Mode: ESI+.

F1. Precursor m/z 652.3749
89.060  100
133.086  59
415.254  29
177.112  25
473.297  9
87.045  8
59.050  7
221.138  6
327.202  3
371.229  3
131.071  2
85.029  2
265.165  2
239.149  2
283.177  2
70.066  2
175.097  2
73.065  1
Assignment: Likely formula C27H54O16 ([M+NH4]+, ion C27H58NO16+). Class: Organooxygen compounds. CE 27.5.
Possible structures for C27H54O16 [M+NH4]+ (probability): OCCOCCOCCOCCOCCOCCOCCOCCOCCOCCOCCOC1OCC(O)C(O)C1O (in silico), p=0.13; OCCOCCOCCOCCOCCOCCOCCOCCOCCOCCOCCOC1OC(CO)C(O)C1O (in silico), p=0.03; COC(=O)C(O)C(O)COCCOCCOCCOCCOCCOCCOCCOCCOCCOCCOCCO (in silico), p=0.03; something else, p=0.81
Peaks: 59.050 C3H7O+; 87.045 C4H7O2+; 89.060 C4H9O2+; 133.086 C6H13O3+; 177.112 C8H17O4+; 221.138 C10H21O5+; 415.254 C18H39O10+; 473.297 C21H45O11+

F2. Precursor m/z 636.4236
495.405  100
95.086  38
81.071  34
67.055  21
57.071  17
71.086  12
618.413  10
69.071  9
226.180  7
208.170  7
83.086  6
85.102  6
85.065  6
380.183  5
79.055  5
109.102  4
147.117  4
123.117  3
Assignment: Composition C32H63NO9P+; not identified further. Class: Glycerophospholipids. CE 27.5.
Peaks: 57.071 C4H9+; 67.055 C5H7+; 69.071 C5H9+; 71.086 C5H11+; 79.055 C6H7+; 81.071 C6H9+; 83.086 C6H11+; 85.065 C5H9O+; 85.102 C6H13+; 95.086 C7H11+; 109.102 C8H13+; 147.117 C11H15+; 208.170 C13H22NO+; 226.180 C13H24NO2+; 380.183 C16H31NO7P+; 495.405 C30H55O5+; 618.413 C32H61NO8P+ (loss of H2O)

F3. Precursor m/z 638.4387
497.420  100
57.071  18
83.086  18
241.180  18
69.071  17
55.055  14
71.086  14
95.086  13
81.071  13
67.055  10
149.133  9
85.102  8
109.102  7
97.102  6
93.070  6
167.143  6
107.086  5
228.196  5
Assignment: Composition C32H65NO9P+; not identified further. Class: Glycerophospholipids. CE 27.5.
Peaks: 55.055 C4H7+; 57.071 C4H9+; 67.055 C5H7+; 69.071 C5H9+; 71.086 C5H11+; 81.071 C6H9+; 83.086 C6H11+; 85.102 C6H13+; 93.070 C7H9+; 95.086 C7H11+; 97.102 C7H13+; 107.086 C8H11+; 109.102 C8H13+; 149.133 C11H17+; 167.143 C11H19O+; 228.196 C13H26NO2+; 241.180 C14H25O3+; 497.420 C30H57O5+

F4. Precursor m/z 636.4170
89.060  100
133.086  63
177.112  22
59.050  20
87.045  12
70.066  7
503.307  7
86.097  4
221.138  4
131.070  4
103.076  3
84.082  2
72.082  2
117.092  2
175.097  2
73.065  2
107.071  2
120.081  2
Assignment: Likely formula C28H58O14 ([M+NH4]+, ion C28H62NO14+). Class: Organooxygen compounds. CE 27.5.
Possible structures for C28H58O14 [M+NH4]+ (probability): CCOCCOCCOCCOCCOCCOCCOCCOCCOCCOCCOCCOCCOCCO, p=0.19; OCCOCCOCCOCCOCCOCCOCCCCOCCOCCOCCOCCOCCOCCO (in silico), p=0.13; something else, p=0.68
Peaks: 59.050 C3H7O+; 87.045 C4H7O2+; 89.060 C4H9O2+; 133.086 C6H13O3+; 177.112 C8H17O4+; 221.138 C10H21O5+; 503.307 C22H47O12+

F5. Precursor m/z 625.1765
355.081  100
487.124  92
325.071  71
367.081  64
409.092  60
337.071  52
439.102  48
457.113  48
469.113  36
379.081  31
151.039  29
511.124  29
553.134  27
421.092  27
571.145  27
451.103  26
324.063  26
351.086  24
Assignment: Composition C28H33O16+; not identified further. CE 27.5.
Peaks: 151.039 C8H7O3+; 324.063 C18H12O6+•; 325.071 C18H13O6+; 337.071 C19H13O6+; 351.086 C20H15O6+; 355.081 C19H15O7+; 367.081 C20H15O7+; 457.113 C23H21O10+; 487.124 C24H23O11+; 511.124 C26H23O11+; 553.134 C28H25O12+ (loss of H8O4); 571.145 C28H27O13+ (loss of 3 H2O)

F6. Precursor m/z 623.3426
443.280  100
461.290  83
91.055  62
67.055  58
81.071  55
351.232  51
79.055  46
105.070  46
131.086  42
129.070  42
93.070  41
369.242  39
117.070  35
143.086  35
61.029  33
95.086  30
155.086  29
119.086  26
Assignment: Composition C33H51O11+; not identified further. CE 27.5.
Peaks: 61.029 C2H5O2+; 67.055 C5H7+; 79.055 C6H7+; 81.071 C6H9+; 91.055 C7H7+; 93.070 C7H9+; 95.086 C7H11+; 105.070 C8H9+; 117.070 C9H9+; 119.086 C9H11+; 129.070 C10H9+; 131.086 C10H11+; 143.086 C11H11+; 155.086 C12H11+; 351.232 C24H31O2+; 369.242 C24H33O3+; 443.280 C27H39O5+; 461.290 C27H41O6+

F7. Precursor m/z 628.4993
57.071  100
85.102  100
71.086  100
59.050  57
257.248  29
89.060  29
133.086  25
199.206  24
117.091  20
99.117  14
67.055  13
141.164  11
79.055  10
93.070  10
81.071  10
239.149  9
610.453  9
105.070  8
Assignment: Likely formula C32H66O10 ([M+NH4]+, ion C32H70NO10+). CE 27.5.
Possible structures for C32H66O10 [M+NH4]+ (probability): CCCCCCCCCCOCC(C)OCC(C)OCC(C)OCC(C)OCCOCCOCCOCCOCCO (in silico), p=0.17; something else, p=0.83
Peaks: 57.071 C4H9+; 59.050 C3H7O+; 67.055 C5H7+; 71.086 C5H11+; 79.055 C6H7+; 81.071 C6H9+; 85.102 C6H13+; 89.060 C4H9O2+; 93.070 C7H9+; 99.117 C7H15+; 105.070 C8H9+; 117.091 C6H13O2+; 133.086 C6H13O3+; 141.164 C10H21+; 199.206 C13H27O+; 239.149 C10H23O6+; 257.248 C16H33O2+

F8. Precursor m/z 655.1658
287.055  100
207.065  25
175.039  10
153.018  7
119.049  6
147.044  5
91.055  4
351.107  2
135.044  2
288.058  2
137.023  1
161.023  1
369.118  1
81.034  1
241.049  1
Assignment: Composition C32H31O15+; not identified further. Class: Flavonoids. CE 27.5.
Peaks: 119.049 C8H7O+; 147.044 C9H7O2+; 153.018 C7H5O4+; 175.039 C10H7O3+; 207.065 C11H11O4+; 287.055 C15H11O6+

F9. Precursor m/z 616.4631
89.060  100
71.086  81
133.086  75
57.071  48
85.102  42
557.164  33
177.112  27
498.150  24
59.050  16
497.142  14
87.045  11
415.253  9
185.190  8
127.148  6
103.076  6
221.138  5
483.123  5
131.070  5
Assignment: Likely formula C30H62O11 ([M+NH4]+, ion C30H66NO11+). Class: Organooxygen compounds. CE 27.5.
Possible structures for C30H62O11 [M+NH4]+ (probability): CCCCCCCCCCOCCOCCOCCOCCOCCOCCOCCOCCOCCOCCO, p=0.46; something else, p=0.54
Peaks: 57.071 C4H9+; 59.050 C3H7O+; 71.086 C5H11+; 85.102 C6H13+; 87.045 C4H7O2+; 89.060 C4H9O2+; 103.076 C5H11O2+; 127.148 C9H19+; 131.070 C6H11O3+; 133.086 C6H13O3+; 177.112 C8H17O4+; 185.190 C12H25O+; 221.138 C10H21O5+; 415.253 C18H39O10+

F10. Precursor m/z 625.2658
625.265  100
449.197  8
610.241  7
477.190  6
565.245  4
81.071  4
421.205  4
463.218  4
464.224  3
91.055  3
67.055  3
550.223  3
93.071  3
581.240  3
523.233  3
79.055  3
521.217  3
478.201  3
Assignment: Likely formula C35H36N4O7 ([M+H]+, ion C35H37N4O7+). CE 27.5.
Possible structures for C35H36N4O7 [M+H]+ (probability): CC1=C(CCC(=O)O)C2=CC3=NC(=Cc4[nH]c(c(=C(C)O)c4C)=CC4=NC(=CC1=N2)C(CCC(=O)O)=C4C)C(C)=C3CCC(=O)O, p=0.15; something else, p=0.85
Peaks: 67.055 C5H7+; 79.055 C6H7+; 81.071 C6H9+; 91.055 C7H7+; 93.071 C7H9+; 421.205 C29H27NO2+•; 463.218 C34H27N2+; 464.224 C31H30NO3+; 477.190 C26H27N3O6+•; 478.201 C31H28NO4+; 521.217 C28H31N3O7+•; 523.233 C28H33N3O7+•; 550.223 C34H32NO6+ (loss of CH5N3O); 565.245 C33H33N4O5+ (loss of C2H4O2); 581.240 C33H33N4O6+ (loss of C2H4O); 625.265 C35H37N4O7+ precursor

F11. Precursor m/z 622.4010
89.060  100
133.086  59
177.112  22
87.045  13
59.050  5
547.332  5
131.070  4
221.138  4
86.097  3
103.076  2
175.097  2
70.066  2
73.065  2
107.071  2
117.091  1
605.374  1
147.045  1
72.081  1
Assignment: Likely formula C27H56O14 ([M+NH4]+, ion C27H60NO14+). CE 27.5.
Possible structures for C27H56O14 [M+NH4]+ (probability): COCCOCCOCCOCCOCCOCCOCCOCCOCCOCCOCCOCCOCCO, p=0.30; CC(O)COCCOCCOCCOCCOCCOCCOCCOCCOCCOCCOCCOCCO (in silico), p=0.04; something else, p=0.66
Peaks: 59.050 C3H7O+; 87.045 C4H7O2+; 89.060 C4H9O2+; 133.086 C6H13O3+; 177.112 C8H17O4+; 547.332 C24H51O13+ (loss of C3H9NO)

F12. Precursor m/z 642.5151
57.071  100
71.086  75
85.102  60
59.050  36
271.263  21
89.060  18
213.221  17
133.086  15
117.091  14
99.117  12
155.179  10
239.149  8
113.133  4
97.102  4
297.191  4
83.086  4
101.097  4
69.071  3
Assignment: Likely formula C33H68O10 ([M+NH4]+, ion C33H72NO10+). Class: Organooxygen compounds. CE 27.5.
Possible structures for C33H68O10 [M+NH4]+ (probability): CCCCCCCCCCCOCC(C)OCC(C)OCC(C)OCC(C)OCCOCCOCCOCCOCCO (in silico), p=0.18; something else, p=0.82
Peaks: 57.071 C4H9+; 59.050 C3H7O+; 71.086 C5H11+; 85.102 C6H13+; 89.060 C4H9O2+; 97.102 C7H13+; 99.117 C7H15+; 113.133 C8H17+; 117.091 C6H13O2+; 133.086 C6H13O3+; 155.179 C11H23+; 213.221 C14H29O+; 239.149 C10H23O6+; 271.263 C17H35O2+

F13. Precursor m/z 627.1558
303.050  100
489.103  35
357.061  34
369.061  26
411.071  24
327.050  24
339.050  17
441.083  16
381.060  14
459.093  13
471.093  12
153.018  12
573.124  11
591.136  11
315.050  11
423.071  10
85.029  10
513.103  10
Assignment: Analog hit: Vicenin 2 | O=c1cc(-c2ccc(O)cc2)oc2c(C3OC(CO)C(O)C(O)C3O)c(O)c(C3OC(CO)C(O)C(O)C3O)c(O)c12 | [M+H]+ | delta +31.9898 | +O2. That gives C27H30O17 ([M+H]+). Most simply two more oxygens, position undetermined. The scaffold is a hypothesis. CE 27.5.
Peaks: 85.029 C4H5O2+; 153.018 C7H5O4+; 315.050 C16H11O7+; 327.050 C17H11O7+; 339.050 C18H11O7+; 357.061 C18H13O8+; 369.061 C19H13O8+; 459.093 C22H19O11+; 489.103 C23H21O12+; 513.103 C25H21O12+; 573.124 C27H25O14+ (loss of 3 H2O); 591.136 C27H27O15+ (loss of 2 H2O)

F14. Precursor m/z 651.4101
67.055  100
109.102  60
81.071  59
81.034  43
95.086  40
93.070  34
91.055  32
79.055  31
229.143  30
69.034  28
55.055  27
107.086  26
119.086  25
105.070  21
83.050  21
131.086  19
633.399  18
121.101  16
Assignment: Composition C36H59O10+; not identified further. CE 27.5.
Peaks: 55.055 C4H7+; 67.055 C5H7+; 69.034 C4H5O+; 79.055 C6H7+; 81.034 C5H5O+; 81.071 C6H9+; 83.050 C5H7O+; 91.055 C7H7+; 93.070 C7H9+; 95.086 C7H11+; 105.070 C8H9+; 107.086 C8H11+; 109.102 C8H13+; 119.086 C9H11+; 121.101 C9H13+; 131.086 C10H11+

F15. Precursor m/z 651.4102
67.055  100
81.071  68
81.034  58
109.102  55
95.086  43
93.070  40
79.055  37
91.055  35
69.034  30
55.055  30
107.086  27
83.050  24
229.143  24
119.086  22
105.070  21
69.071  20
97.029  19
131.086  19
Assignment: Composition C36H59O10+; not identified further. CE 27.5.
Peaks: 55.055 C4H7+; 67.055 C5H7+; 69.034 C4H5O+; 69.071 C5H9+; 79.055 C6H7+; 81.034 C5H5O+; 81.071 C6H9+; 83.050 C5H7O+; 91.055 C7H7+; 93.070 C7H9+; 95.086 C7H11+; 97.029 C5H5O2+; 105.070 C8H9+; 107.086 C8H11+; 109.102 C8H13+; 119.086 C9H11+; 131.086 C10H11+; 229.143 C12H21O4+

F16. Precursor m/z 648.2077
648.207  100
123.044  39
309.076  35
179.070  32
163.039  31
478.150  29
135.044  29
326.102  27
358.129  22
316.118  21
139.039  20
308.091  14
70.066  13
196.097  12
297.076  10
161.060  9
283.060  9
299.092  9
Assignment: Likely formula C34H33NO12 ([M+H]+, ion C34H34NO12+). CE 27.5.
Peaks: 70.066 C4H8N+; 123.044 C7H7O2+; 135.044 C8H7O2+; 139.039 C7H7O3+; 161.060 C10H9O2+; 163.039 C9H7O3+; 179.070 C10H11O3+; 196.097 C10H14NO3+; 283.060 C16H11O5+; 297.076 C17H13O5+; 299.092 C17H15O5+; 308.091 C18H14NO4+; 309.076 C18H13O5+; 316.118 C17H18NO5+; 326.102 C18H16NO5+; 358.129 C19H20NO6+; 478.150 C26H24NO8+; 648.207 C34H34NO12+ precursor

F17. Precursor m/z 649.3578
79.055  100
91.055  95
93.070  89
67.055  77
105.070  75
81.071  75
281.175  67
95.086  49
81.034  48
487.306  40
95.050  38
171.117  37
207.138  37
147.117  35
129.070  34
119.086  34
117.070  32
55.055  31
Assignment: Composition C35H53O11+; not identified further. CE 27.5.
Peaks: 55.055 C4H7+; 67.055 C5H7+; 79.055 C6H7+; 81.034 C5H5O+; 81.071 C6H9+; 91.055 C7H7+; 93.070 C7H9+; 95.050 C6H7O+; 95.086 C7H11+; 105.070 C8H9+; 117.070 C9H9+; 119.086 C9H11+; 129.070 C10H9+; 147.117 C11H15+; 171.117 C13H15+; 207.138 C13H19O2+; 281.175 C16H25O4+; 487.306 C29H43O6+

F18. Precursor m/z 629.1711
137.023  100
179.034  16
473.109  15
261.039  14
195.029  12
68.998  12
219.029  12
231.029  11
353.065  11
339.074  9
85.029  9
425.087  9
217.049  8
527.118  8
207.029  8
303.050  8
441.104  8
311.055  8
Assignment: Likely formula C27H32O17 ([M+H]+, ion C27H33O17+). CE 27.5.
Peaks: 68.998 C3HO2+; 85.029 C4H5O2+; 137.023 C7H5O3+; 179.034 C9H7O4+; 195.029 C9H7O5+; 207.029 C10H7O5+; 217.049 C12H9O4+; 219.029 C11H7O5+; 231.029 C12H7O5+; 261.039 C13H9O6+; 303.050 C15H11O7+; 311.055 C17H11O6+; 441.104 C19H21O12+; 527.118 C26H23O12+

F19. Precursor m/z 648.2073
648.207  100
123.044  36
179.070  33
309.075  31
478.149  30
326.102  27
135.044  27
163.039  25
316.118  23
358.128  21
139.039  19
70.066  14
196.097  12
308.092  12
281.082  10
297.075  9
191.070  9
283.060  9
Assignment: Likely formula C34H33NO12 ([M+H]+, ion C34H34NO12+). CE 27.5.
Peaks: 70.066 C4H8N+; 123.044 C7H7O2+; 135.044 C8H7O2+; 139.039 C7H7O3+; 163.039 C9H7O3+; 179.070 C10H11O3+; 191.070 C11H11O3+; 196.097 C10H14NO3+; 281.082 C17H13O4+; 283.060 C16H11O5+; 308.092 C18H14NO4+; 309.075 C18H13O5+; 316.118 C17H18NO5+; 326.102 C18H16NO5+; 358.128 C19H20NO6+; 478.149 C26H24NO8+; 648.207 C34H34NO12+ precursor

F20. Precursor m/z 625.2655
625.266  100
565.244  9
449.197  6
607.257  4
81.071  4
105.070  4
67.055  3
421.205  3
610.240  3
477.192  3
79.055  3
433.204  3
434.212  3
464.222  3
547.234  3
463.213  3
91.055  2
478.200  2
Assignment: Likely formula C35H36N4O7 ([M+H]+, ion C35H37N4O7+). CE 27.5.
Possible structures for C35H36N4O7 [M+H]+ (probability): CC1=C(CCC(=O)O)C2=CC3=NC(=Cc4[nH]c(c(=C(C)O)c4C)=CC4=NC(=CC1=N2)C(CCC(=O)O)=C4C)C(C)=C3CCC(=O)O, p=0.15; something else, p=0.85
Peaks: 67.055 C5H7+; 79.055 C6H7+; 81.071 C6H9+; 91.055 C7H7+; 105.070 C8H9+; 421.205 C29H27NO2+•; 433.204 C30H27NO2+•; 434.212 C30H28NO2+; 463.213 C29H27N4O2+; 464.222 C31H30NO3+; 547.234 C33H31N4O4+ (loss of C2H6O3); 565.244 C33H33N4O5+ (loss of C2H4O2); 607.257 C35H35N4O6+ (loss of H2O); 625.266 C35H37N4O7+ precursor

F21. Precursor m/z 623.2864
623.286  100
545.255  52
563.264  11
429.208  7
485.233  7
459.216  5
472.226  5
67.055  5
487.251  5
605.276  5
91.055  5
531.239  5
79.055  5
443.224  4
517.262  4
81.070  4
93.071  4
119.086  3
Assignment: Likely formula C36H38N4O6 ([M+H]+, ion C36H39N4O6+). Class: Tetrapyrroles and derivatives. CE 27.5.
Possible structures for C36H38N4O6 [M+H]+ (probability): C=Cc1c(C)c2cc3nc(cc4nc(cc5[nH]c(cc1[nH]2)c(C)c5CCC(=O)O)C(CCC(=O)O)=C4C)C(C)=C3C(C)OC(C)=O, p=0.10; C=Cc1c(C)c2cc3nc(cc4nc(cc5[nH]c(cc1[nH]2)c(C)c5C(C)OC(C)=O)C(C)=C4CCC(=O)O)C(CCC(=O)O)=C3C, p=0.05; something else, p=0.85
Peaks: 67.055 C5H7+; 79.055 C6H7+; 81.070 C6H9+; 91.055 C7H7+; 93.071 C7H9+; 119.086 C9H11+; 429.208 C29H25N4+; 443.224 C30H27N4+; 459.216 C29H31O5+; 487.251 C32H31N4O+; 531.239 C33H31N4O3+ (loss of C3H8O3); 545.255 C34H33N4O3+ (loss of C2H6O3); 605.276 C36H37N4O5+ (loss of H2O); 623.286 C36H39N4O6+ precursor

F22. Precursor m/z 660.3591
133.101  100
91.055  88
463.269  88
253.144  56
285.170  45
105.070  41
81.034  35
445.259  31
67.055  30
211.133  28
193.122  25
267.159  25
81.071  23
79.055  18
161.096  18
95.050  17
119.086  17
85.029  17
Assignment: Likely formula C32H50O13 ([M+NH4]+, ion C32H54NO13+). CE 27.5.
Peaks: 67.055 C5H7+; 79.055 C6H7+; 81.034 C5H5O+; 81.071 C6H9+; 85.029 C4H5O2+; 91.055 C7H7+; 95.050 C6H7O+; 105.070 C8H9+; 119.086 C9H11+; 133.101 C10H13+; 161.096 C11H13O+; 193.122 C12H17O2+; 211.133 C12H19O3+; 253.144 C14H21O4+; 267.159 C15H23O4+; 285.170 C15H25O5+; 463.269 C26H39O7+

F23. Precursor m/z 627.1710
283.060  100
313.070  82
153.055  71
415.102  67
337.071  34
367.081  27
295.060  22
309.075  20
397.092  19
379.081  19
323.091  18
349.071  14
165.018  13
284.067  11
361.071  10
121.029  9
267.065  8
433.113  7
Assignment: Likely formula C31H30O14 ([M+H]+, ion C31H31O14+). CE 27.5.
Peaks: 121.029 C7H5O2+; 153.055 C8H9O3+; 165.018 C8H5O4+; 267.065 C16H11O4+; 283.060 C16H11O5+; 295.060 C17H11O5+; 313.070 C17H13O6+; 323.091 C19H15O5+; 337.071 C19H13O6+; 349.071 C20H13O6+; 361.071 C21H13O6+; 367.081 C20H15O7+; 379.081 C21H15O7+; 397.092 C21H17O8+; 415.102 C21H19O9+; 433.113 C21H21O10+

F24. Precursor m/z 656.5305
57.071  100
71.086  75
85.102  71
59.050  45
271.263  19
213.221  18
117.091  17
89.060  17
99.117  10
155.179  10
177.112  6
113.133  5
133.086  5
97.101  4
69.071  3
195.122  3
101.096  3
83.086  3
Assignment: Likely formula C34H70O10 ([M+NH4]+, ion C34H74NO10+). Class: Organooxygen compounds. CE 27.5.
Possible structures for C34H70O10 [M+NH4]+ (probability): CCCCCCCCCCCCOCC(C)OCC(C)OCC(C)OCC(C)OCCOCCOCCOCCOCCO, p=0.26; CCCCCCCCCCCCCOCC(C)OCC(C)OCC(C)OCCOCCOCCOCCOCCOCCO, p=0.06; something else, p=0.68
Peaks: 57.071 C4H9+; 59.050 C3H7O+; 71.086 C5H11+; 85.102 C6H13+; 97.101 C7H13+; 99.117 C7H15+; 113.133 C8H17+; 117.091 C6H13O2+; 155.179 C11H23+; 213.221 C14H29O+; 271.263 C17H35O2+

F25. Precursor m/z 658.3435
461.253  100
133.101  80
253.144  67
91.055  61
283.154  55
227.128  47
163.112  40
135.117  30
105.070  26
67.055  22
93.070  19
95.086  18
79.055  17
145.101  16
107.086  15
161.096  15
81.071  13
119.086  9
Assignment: Likely formula C32H48O13 ([M+NH4]+, ion C32H52NO13+). CE 27.5.
Peaks: 67.055 C5H7+; 79.055 C6H7+; 81.071 C6H9+; 91.055 C7H7+; 93.070 C7H9+; 95.086 C7H11+; 105.070 C8H9+; 107.086 C8H11+; 119.086 C9H11+; 133.101 C10H13+; 135.117 C10H15+; 145.101 C11H13+; 161.096 C11H13O+; 163.112 C11H15O+; 227.128 C12H19O4+; 253.144 C14H21O4+; 283.154 C15H23O5+; 461.253 C26H37O7+

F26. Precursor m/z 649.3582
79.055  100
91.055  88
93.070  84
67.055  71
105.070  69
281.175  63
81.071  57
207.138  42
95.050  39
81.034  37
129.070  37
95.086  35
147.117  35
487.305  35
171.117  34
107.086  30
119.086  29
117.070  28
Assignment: Composition C35H53O11+; not identified further. CE 27.5.
Peaks: 67.055 C5H7+; 79.055 C6H7+; 81.034 C5H5O+; 81.071 C6H9+; 91.055 C7H7+; 93.070 C7H9+; 95.050 C6H7O+; 95.086 C7H11+; 105.070 C8H9+; 107.086 C8H11+; 117.070 C9H9+; 119.086 C9H11+; 129.070 C10H9+; 147.117 C11H15+; 171.117 C13H15+; 207.138 C13H19O2+; 281.175 C16H25O4+; 487.305 C29H43O6+

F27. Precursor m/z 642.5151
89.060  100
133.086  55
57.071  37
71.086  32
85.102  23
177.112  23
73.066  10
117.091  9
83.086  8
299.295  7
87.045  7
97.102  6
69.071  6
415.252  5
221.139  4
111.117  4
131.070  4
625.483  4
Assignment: Likely formula C33H68O10 ([M+NH4]+, ion C33H72NO10+). Class: Organooxygen compounds. CE 27.5.
Possible structures for C33H68O10 [M+NH4]+ (probability): CCCCCCCCCCCCCCCOCCOCCOCCOCCOCCOCCOCCOCCOCCO, p=0.30; something else, p=0.70
Peaks: 57.071 C4H9+; 69.071 C5H9+; 71.086 C5H11+; 73.066 C4H9O+; 83.086 C6H11+; 85.102 C6H13+; 87.045 C4H7O2+; 89.060 C4H9O2+; 97.102 C7H13+; 111.117 C8H15+; 117.091 C6H13O2+; 131.070 C6H11O3+; 133.086 C6H13O3+; 177.112 C8H17O4+; 221.139 C10H21O5+; 299.295 C19H39O2+

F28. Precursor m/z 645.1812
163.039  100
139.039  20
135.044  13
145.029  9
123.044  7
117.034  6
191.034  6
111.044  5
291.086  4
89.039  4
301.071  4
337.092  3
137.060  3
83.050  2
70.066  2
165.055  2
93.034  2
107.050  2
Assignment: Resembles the [M+H]+ spectrum of 4-O-(4-Carboxy-3-hydroxy-3-methylbutanoyl)-3,5-di-O-caffeoylquinic acid (CC(O)(CC(=O)O)CC(=O)OC1C(OC(=O)C=Cc2ccc(O)c(O)c2)CC(O)(C(=O)O)CC1OC(=O)C=Cc1ccc(O)c(O)c1, m/z 661.1763); the precursor differs by -O. Likely C31H32O15, observed as [M+H]+. Treat the relationship as a lead only. CE 27.5.
Peaks: 83.050 C5H7O+; 89.039 C7H5+; 107.050 C7H7O+; 111.044 C6H7O2+; 117.034 C8H5O+; 135.044 C8H7O2+; 145.029 C9H5O2+; 163.039 C9H7O3+; 165.055 C9H9O3+; 291.086 C15H15O6+; 337.092 C16H17O8+

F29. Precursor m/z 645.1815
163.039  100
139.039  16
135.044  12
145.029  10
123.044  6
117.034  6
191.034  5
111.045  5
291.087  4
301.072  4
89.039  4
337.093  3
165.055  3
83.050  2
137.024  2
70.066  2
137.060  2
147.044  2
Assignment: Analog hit: 4-O-(4-Carboxy-3-hydroxy-3-methylbutanoyl)-3,5-di-O-caffeoylquinic acid | CC(O)(CC(=O)O)CC(=O)OC1C(OC(=O)C=Cc2ccc(O)c(O)c2)CC(O)(C(=O)O)CC1OC(=O)C=Cc1ccc(O)c(O)c1 | [M+H]+ | delta -15.9949 | -O. Formula C31H32O15, [M+H]+. Reads as one oxygen fewer (a deoxy form). Treat the relationship as a lead only. CE 27.5.
Peaks: 83.050 C5H7O+; 89.039 C7H5+; 111.045 C6H7O2+; 117.034 C8H5O+; 135.044 C8H7O2+; 145.029 C9H5O2+; 147.044 C9H7O2+; 163.039 C9H7O3+; 165.055 C9H9O3+; 291.087 C15H15O6+; 337.093 C16H17O8+

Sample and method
Organism listed for the study: Tamarindus indica
Acquired on: Q Exactive
Study: Reference metabolome of Tamarindus indica, several tissues, redundant spectra removed
